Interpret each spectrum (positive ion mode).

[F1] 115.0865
**+++ (50-100%)** 70.0654 [C4H8N+ loss of CH3NO]	74.0601 [C3H8NO+ loss of C2H3N]	74.0965
**++ (15-50%)** 56.0499 [C3H6N+ loss of C2H5NO]	57.0702 [C4H9+ loss of CH2N2O]
**+ (0-15%)** 87.0747	87.0686	105.0852	57.0339 [C3H5O+ loss of C2H6N2]	97.0769 [C5H9N2+ loss of H2O]	75.0443	86.0712	73.0473	107.1172	86.0176
Assignment: Composition C5H11N2O+; not identified further. Elutes at 17.3 min. Collision energy 53.

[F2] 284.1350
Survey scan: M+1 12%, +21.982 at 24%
**+++ (50-100%)** 110.0715 [C5H8N3+]
**++ (15-50%)** 83.0604 [C4H7N2+]	284.1354 [C11H18N5O4+ precursor]	93.0449 [C5H5N2+]	56.0499 [C3H6N+]
**+ (0-15%)** 84.0444 [C4H6NO+]	266.1239	156.0771 [C6H10N3O2+]	147.0767 [C5H11N2O3+]	167.9834	81.0450	160.1424	184.0572	82.0530	96.1141	134.0501
Assignment: Likely formula C11H17N5O4 ([M+H]+, ion C11H18N5O4+). Elutes at 17.6 min. Collision energy 53.
Structure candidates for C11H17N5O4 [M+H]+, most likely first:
  Histidylglutamine, NC(=O)CCC(NC(=O)C(N)Cc1c[nH]cn1)C(=O)O: 45%
  other: 55%

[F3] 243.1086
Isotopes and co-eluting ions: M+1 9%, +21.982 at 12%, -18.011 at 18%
**+++ (50-100%)** 110.0715 [C5H8N3+]
**++ (15-50%)** 83.0605 [C4H7N2+]	93.0449 [C5H5N2+]
**+ (0-15%)** 243.1087 [C9H15N4O4+ precursor]	225.0981 [C9H13N4O3+ loss of H2O]	56.0498 [C3H6N+]	92.0022	70.0653 [C4H8N+]	81.0450 [C4H5N2+]	82.0527	223.1815	156.0767	132.9682	138.0666	72.9372	57.9910	73.9298	56.0339
Assignment: Composition C9H15N4O4+; not identified further. Elutes at 17.6 min. Collision energy 53.

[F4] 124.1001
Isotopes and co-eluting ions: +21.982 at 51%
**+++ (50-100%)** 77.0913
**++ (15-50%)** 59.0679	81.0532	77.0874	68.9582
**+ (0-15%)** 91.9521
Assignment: Not annotated. Elutes at 17.7 min. Collision energy 53.

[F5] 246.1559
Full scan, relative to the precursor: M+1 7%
**+++ (50-100%)** 246.1562 [C9H20N5O3+ precursor]	70.0653 [C4H8N+]
**++ (15-50%)** 175.1190 [C6H15N4O2+ loss of C3H5NO]	158.0926 [C6H12N3O2+ loss of C3H8N2O]	116.0710 [C5H10NO2+]
**+ (0-15%)** 60.0560	114.0661 [C4H8N3O+]	72.0808 [C4H10N+]	92.0021	130.0977 [C5H12N3O+]	112.0870 [C5H10N3+]	229.1297 [C9H17N4O3+ loss of NH3]	205.9820	99.0441	183.7858	83.0242	128.8590	60.0585	60.0392
Assignment: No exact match. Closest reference: Valylarginine, CC(C)C(N)C(=O)NC(CCCN=C(N)N)C(=O)O ([M+H]+ 274.1874), shifted by -28.0313 (-C2H4). (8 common, 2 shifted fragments) Ion C9H20N5O3+, neutral C9H19N5O3. The scaffold is a hypothesis. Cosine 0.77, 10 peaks. Elutes at 17.8 min. Collision energy 53.

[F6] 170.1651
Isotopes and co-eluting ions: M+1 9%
**+++ (50-100%)** 99.0918 [C5H11N2+ loss of C4H9N]	72.0809 [C4H10N+ loss of C5H10N2]
**++ (15-50%)** 170.1653 [C9H20N3+ precursor]
**+ (0-15%)** 84.0445	129.0662	56.0499
Assignment: Composition C9H20N3+; not identified further. Elutes at 18.1 min. Collision energy 53.

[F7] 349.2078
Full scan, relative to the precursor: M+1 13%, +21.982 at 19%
**+++ (50-100%)** 349.2082 [C14H29N4O6+ precursor]	84.0809 [C5H10N+]	130.0863 [C6H12NO2+]
**++ (15-50%)** 56.0499 [C3H6N+]	74.0601 [C3H8NO+]	129.1023 [C6H13N2O+]
**+ (0-15%)** 147.1128 [C6H15N2O2+]	112.0757 [C6H10NO+]	70.0651 [C4H8N+]	84.0444 [C4H6NO+]	57.0338 [C3H5O+]	73.0524	57.0619	87.9608	76.8874	75.0442
Assignment: Likely formula C14H28N4O6 ([M+H]+, ion C14H29N4O6+). Likely class: Polypeptides. Elutes at 18.1 min. Collision energy 53.
Structure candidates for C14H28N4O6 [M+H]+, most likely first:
  Thr-Thr-Lys, CC(O)C(N)C(=O)NC(C(=O)NC(CCCCN)C(=O)O)C(C)O: 47%
  Thr-Lys-Thr, CC(O)C(N)C(=O)NC(CCCCN)C(=O)NC(C(=O)O)C(C)O: 4%
  other: 49%

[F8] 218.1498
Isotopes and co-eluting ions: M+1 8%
**+++ (50-100%)** 84.0809 [C5H10N+]
**++ (15-50%)** 218.1499 [C9H20N3O3+ precursor]	129.1024 [C6H13N2O+ loss of C3H7NO2]	130.0864 [C6H12NO2+ loss of C3H8N2O]	147.1130 [C6H15N2O2+ loss of C3H5NO]
**+ (0-15%)** 56.0498 [C3H6N+]	160.0763	200.1396	67.0542
Assignment: Composition C9H20N3O3+; not identified further. Likely class: Carboxylic acids and derivatives. Elutes at 18.2 min. Collision energy 53.

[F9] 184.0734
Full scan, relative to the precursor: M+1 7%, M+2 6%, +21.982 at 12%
**+++ (50-100%)** 184.0735 [C5H15NO4P+ precursor]	86.0965 [C5H12N+ loss of H3PO4]	98.9843 [H4O4P+ loss of C5H11N]	124.9999 [C2H6O4P+ loss of C3H9N]
**++ (15-50%)** 71.0732	60.0810 [C3H10N+ protonated trimethylamine]
**+ (0-15%)** 92.0001	130.0351	62.9522
Assignment: C5H15NO4P, seen as [M]+; assigned to Phosphocholine, C[N+](C)(C)CCOP(=O)([O-])O. Elutes at 18.3 min. Collision energy 53.
Structure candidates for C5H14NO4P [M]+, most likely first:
  Phosphocholine, C[N+](C)(C)CCOP(=O)([O-])O: 95%
  other: 5%

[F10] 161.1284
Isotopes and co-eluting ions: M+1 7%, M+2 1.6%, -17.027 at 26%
**+++ (50-100%)** 84.0809 [C5H10N+ loss of C2H7NO2]
**++ (15-50%)** 144.1018 [C7H14NO2+ loss of NH3]	56.0499 [C3H6N+]
**+ (0-15%)** 74.0602 [C3H8NO+ loss of C4H9NO]	120.0811	161.1291 [C7H17N2O2+ precursor]	102.0551	67.0545	120.0661
Assignment: Composition C7H17N2O2+; not identified further. Likely class: Carboxylic acids and derivatives. Elutes at 18.4 min. Collision energy 53.

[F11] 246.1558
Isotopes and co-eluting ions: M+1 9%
**+++ (50-100%)** 70.0653 [C4H8N+]
**++ (15-50%)** 246.1558 [C9H20N5O3+ precursor]
**+ (0-15%)** 112.0870 [C5H10N3+]	60.0559	175.1187 [C6H15N4O2+ loss of C3H5NO]	187.1075	92.0004	92.0053	124.0746	158.9724	116.0702	53.9509	181.8914	188.8167
Assignment: Likely formula C9H19N5O3 ([M+H]+, ion C9H20N5O3+). Likely class: Carboxylic acids and derivatives. Elutes at 18.6 min. Collision energy 53.
Structure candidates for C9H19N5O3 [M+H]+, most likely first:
  Arginylalanine, CC(NC(=O)C(N)CCCNC(=N)N)C(=O)O: 24%
  alanylarginine, CC(N)C(=O)NC(CCCN=C(N)N)C(=O)O: 5%
  other: 71%

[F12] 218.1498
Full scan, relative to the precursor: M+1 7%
**+++ (50-100%)** 84.0809 [C5H10N+]
**++ (15-50%)** 218.1505 [C9H20N3O3+ precursor]
**+ (0-15%)** 160.0760	56.0499 [C3H6N+]	201.1243 [C9H17N2O3+ loss of NH3]	129.1028 [C6H13N2O+ loss of C3H7NO2]	115.0546	67.0545	117.0576	92.0014	72.0812	55.0547
Assignment: Composition C9H20N3O3+; not identified further. Elutes at 18.7 min. Collision energy 53.

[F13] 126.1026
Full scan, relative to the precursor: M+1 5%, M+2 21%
**+++ (50-100%)** 109.0762 [C6H9N2+ loss of NH3]
**++ (15-50%)** 126.1026 [C6H12N3+ precursor]	68.0495 [C4H6N+ loss of C2H6N2]
**+ (0-15%)** 67.0419	82.0657 [C5H8N+ loss of CH4N2]	81.0450 [C4H5N2+ loss of C2H7N]	56.0497	93.0222	93.1069
Assignment: Composition C6H12N3+; not identified further. Likely class: Organonitrogen compounds. Elutes at 19.0 min. Collision energy 53.

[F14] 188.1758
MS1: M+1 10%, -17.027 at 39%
**+++ (50-100%)** 72.0809 [C4H10N+]	100.0758 [C5H10NO+ loss of C4H12N2]
**++ (15-50%)** 188.1764 [C9H22N3O+ precursor]	171.1495 [C9H19N2O+ loss of NH3]
**+ (0-15%)** 117.1023 [C5H13N2O+ loss of C4H9N]	72.0445 [C3H6NO+]	58.0656 [C3H8N+]	64.9275	86.0965 [C5H12N+]	123.9642	84.0812 [C5H10N+]	92.0052	162.8662	104.0146	160.8163	95.9622
Assignment: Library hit: N1-Acetylspermidine; C9H21N3O; [M+H]+; CC(=O)NCCCNCCCCN. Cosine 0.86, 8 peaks. Elutes at 19.3 min. Collision energy 53.

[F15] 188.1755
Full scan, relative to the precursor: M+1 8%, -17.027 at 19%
**+++ (50-100%)** 188.1758 [C9H22N3O+ precursor]	171.1491 [C9H19N2O+ loss of NH3]	114.0914 [C6H12NO+ loss of C3H10N2]	72.0808 [C4H10N+]
**++ (15-50%)** 84.0808 [C5H10N+]	58.0654 [C3H8N+]	112.1120 [C7H14N+ loss of C2H8N2O]
**+ (0-15%)** 100.0755 [C5H10NO+ loss of C4H12N2]	131.1181 [C6H15N2O+ loss of C3H7N]	55.0545 [C4H7+]	86.0965	64.9273	123.9647	72.0444 [C3H6NO+]	143.1176 [C7H15N2O+ loss of C2H7N]	60.0446 [C2H6NO+]	129.0911	112.9229
Assignment: Neutral formula C9H21N3O ([M+H]+); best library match N8-Acetylspermidine, SMILES CC(O)=NCCCCNCCCN. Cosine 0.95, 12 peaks. Elutes at 20.1 min. Collision energy 53.

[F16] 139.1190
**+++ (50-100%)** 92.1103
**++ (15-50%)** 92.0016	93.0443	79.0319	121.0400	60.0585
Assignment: Unassigned. Elutes at 21.2 min. Collision energy 53.

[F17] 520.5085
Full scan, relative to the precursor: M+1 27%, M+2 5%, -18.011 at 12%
**+++ (50-100%)** 520.5095 [C34H66NO2+ precursor]
**++ (15-50%)** 92.0004	67.0544 [C5H7+]	264.2687 [C18H34N+]	55.0546 [C4H7+]
**+ (0-15%)** 79.0543 [C6H7+]	69.0701 [C5H9+]	95.0491 [C6H7O+]	93.0698 [C7H9+]	82.0651 [C5H8N+]	57.0703 [C4H9+]	335.9207	201.8253	81.0702 [C6H9+]	139.1310	131.0254
Assignment: Fragments are those of a ceramide. Mass fits Cer 18:1;O2/16:0, C34H67NO3, as [M+H-H2O]+. Elutes at 21.4 min. Collision energy 53.

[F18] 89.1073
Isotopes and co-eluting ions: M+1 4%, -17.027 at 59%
**+++ (50-100%)** 72.0809 [C4H10N+ loss of NH3]
**+ (0-15%)** 72.0445
Assignment: C4H12N2, seen as [M+H]+; assigned to Putrescine, NCCCCN. Elutes at 21.6 min. Collision energy 53.
Structure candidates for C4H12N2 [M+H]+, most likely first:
  Putrescine, NCCCCN: 91%
  other: 9%

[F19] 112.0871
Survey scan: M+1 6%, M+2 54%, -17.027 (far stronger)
**+++ (50-100%)** 112.0873 [C5H10N3+ precursor]	95.0606 [C5H7N2+ loss of NH3]
**++ (15-50%)** 96.0444	70.0652 [C4H8N+ loss of CH2N2]	95.0242	68.0497 [C4H6N+ loss of CH4N2]
**+ (0-15%)** 92.0028	94.0401	102.9214	79.0155	69.0500	69.0451 [C3H5N2+ loss of C2H5N]
Assignment: Composition C5H10N3+; not identified further. Elutes at 22.2 min. Collision energy 53.
Structure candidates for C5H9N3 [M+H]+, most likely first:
  2,5-dihydropyrrole-1-carboximidamide, N=C(N)N1CC=CC1: 14%
  5-imino-3,4-dihydro-2H-pyridin-6-amine, N=C1CCCN=C1N: 6%
  other: 80%

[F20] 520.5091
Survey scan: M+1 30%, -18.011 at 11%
**+++ (50-100%)** 520.5096 [C34H66NO2+ precursor]
**++ (15-50%)** 92.0030	264.2692 [C18H34N+]	79.0543 [C6H7+]	55.0545 [C4H7+]
**+ (0-15%)** 69.0703 [C5H9+]	91.0543 [C7H7+]	82.0654 [C5H8N+]	81.0699 [C6H9+]	95.0497 [C6H7O+]	67.0544 [C5H7+]	422.4582	207.2431	232.2055 [C16H26N+]
Assignment: Cer 34:1;O2, C34H67NO3, [M+H-H2O]+; ceramide by its class-specific fragments. Elutes at 22.2 min. Collision energy 53.

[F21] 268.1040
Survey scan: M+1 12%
**+++ (50-100%)** 136.0621 [C5H6N5+ protonated adenine]
**+ (0-15%)** 268.1049 [C10H14N5O4+ precursor]	119.0356 [C5H3N4+]	137.0456 [C5H5N4O+]	94.0399 [C4H4N3+]	92.0243 [C4H2N3+]	134.0660	175.9324	237.9180	57.0338 [C3H5O+]	68.0530	125.0197
Assignment: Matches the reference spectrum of Adenosine. Formula C10H13N5O4, ion [M+H]+, structure Nc1ncnc2c1ncn2C1OC(CO)C(O)C1O. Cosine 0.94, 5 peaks. Elutes at 22.4 min. Collision energy 53.

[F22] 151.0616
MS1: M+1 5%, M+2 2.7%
**+++ (50-100%)** 151.0618 [C6H7N4O+ precursor]
**+ (0-15%)** 110.0352 [C4H4N3O+ loss of C2H3N]	133.0512 [C6H5N4+ loss of H2O]	82.0401 [C3H4N3+ loss of C3H3NO]	55.0294 [C2H3N2+ loss of C4H4N2O]	94.0402 [C4H4N3+ loss of C2H3NO]	124.0507 [C5H6N3O+ loss of HCN]	106.0402 [C5H4N3+ loss of CH3NO]	69.0451 [C3H5N2+ loss of C3H2N2O]	96.0560 [C4H6N3+ loss of C2HNO]	79.0292 [C4H3N2+ loss of C2H4N2O]	108.0557 [C5H6N3+ loss of HNCO]	51.0500
Assignment: Level 3: related to the [M+H]+ ion of 3-methyladenine, Cn1cnc(N)c2ncnc1-2, with +O -HN (+0.9840 Da). 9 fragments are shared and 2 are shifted. So [M+H]+ of C6H6N4O. Suggests NH replaced by O (such as amide to acid). The scaffold is a hypothesis. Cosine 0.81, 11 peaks. Elutes at 22.9 min. Collision energy 53.

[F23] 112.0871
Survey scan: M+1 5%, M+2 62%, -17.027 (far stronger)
**+++ (50-100%)** 112.0872 [C5H10N3+ precursor]	95.0603 [C5H7N2+ loss of NH3]
**++ (15-50%)** 96.0446	70.0653 [C4H8N+ loss of CH2N2]	95.0241	68.0496 [C4H6N+ loss of CH4N2]
**+ (0-15%)** 78.0342	59.9482
Assignment: Composition C5H10N3+; not identified further. Possibly formed in the source. Elutes at 23.2 min. Collision energy 53.

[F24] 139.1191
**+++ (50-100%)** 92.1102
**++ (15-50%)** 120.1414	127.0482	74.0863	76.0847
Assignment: Unassigned. Elutes at 24.2 min. Collision energy 53.

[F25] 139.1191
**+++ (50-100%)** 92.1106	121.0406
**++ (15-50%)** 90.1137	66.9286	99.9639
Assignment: Unknown. Elutes at 25.4 min. Collision energy 53.

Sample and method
Organism: Mus musculus
Mass spectrometer: Thermo Q Exactive Orbitrap
Study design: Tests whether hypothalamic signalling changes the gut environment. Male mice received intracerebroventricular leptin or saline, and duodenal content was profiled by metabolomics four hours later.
Sample metadata: time: 4 h after injection; treatment: vehicle (saline); material: duodenum intestinal content; sample source: Intestinal content; treatment group: Vehicle
Data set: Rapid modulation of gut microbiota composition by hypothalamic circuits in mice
